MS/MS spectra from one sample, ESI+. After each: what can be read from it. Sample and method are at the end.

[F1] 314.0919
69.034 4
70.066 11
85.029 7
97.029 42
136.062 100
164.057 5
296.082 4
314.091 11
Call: Tentative: 5'-Deoxy-5'-(methylsulfinyl)adenosine (C11H15N5O4S, [M+H]+), CS(=O)CC1OC(n2cnc3c(N)ncnc32)C(O)C1O, or a close isomer. Belongs to Nucleosides, nucleotides, and analogues > 5'-deoxyribonucleosides. Energy setting: 27.5.
Peak assignments: 69.034 = C4H5O+ | 70.066 = C4H8N+ | 97.029 = C5H5O2+ | 164.057 = C6H6N5O+ | 314.091 = C11H16N5O4S+ precursor

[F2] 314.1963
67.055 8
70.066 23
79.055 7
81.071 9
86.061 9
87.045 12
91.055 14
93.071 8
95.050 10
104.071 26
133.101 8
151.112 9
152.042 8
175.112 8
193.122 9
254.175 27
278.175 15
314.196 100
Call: The ion is C16H28NO5+. Energy setting: 27.5.
Peak assignments: 67.055 = C5H7+ | 70.066 = C4H8N+ | 79.055 = C6H7+ | 81.071 = C6H9+ | 86.061 = C4H8NO+ | 87.045 = C4H7O2+ | 91.055 = C7H7+ | 93.071 = C7H9+ | 95.050 = C6H7O+ | 104.071 = C4H10NO2+ | 133.101 = C10H13+ | 151.112 = C10H15O+ | 193.122 = C12H17O2+ | 254.175 = C14H24NO3+ (loss of C2H4O2) | 278.175 = C16H24NO3+ (loss of 2 H2O) | 314.196 = C16H28NO5+ precursor

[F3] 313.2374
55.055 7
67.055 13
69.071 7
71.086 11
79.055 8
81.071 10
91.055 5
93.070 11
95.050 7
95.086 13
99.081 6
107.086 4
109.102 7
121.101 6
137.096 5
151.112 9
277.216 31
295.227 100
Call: Likely formula C18H32O4 ([M+H]+, ion C18H33O4+). Energy setting: 27.5.
Peak assignments: 55.055 = C4H7+ | 67.055 = C5H7+ | 69.071 = C5H9+ | 71.086 = C5H11+ | 79.055 = C6H7+ | 81.071 = C6H9+ | 91.055 = C7H7+ | 93.070 = C7H9+ | 95.050 = C6H7O+ | 95.086 = C7H11+ | 99.081 = C6H11O+ | 107.086 = C8H11+ | 109.102 = C8H13+ | 121.101 = C9H13+ | 137.096 = C9H13O+ | 151.112 = C10H15O+ | 277.216 = C18H29O2+ (loss of 2 H2O) | 295.227 = C18H31O3+ (loss of H2O)

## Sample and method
Source given for the study: Canna indica
Instrument: Q Exactive
Project: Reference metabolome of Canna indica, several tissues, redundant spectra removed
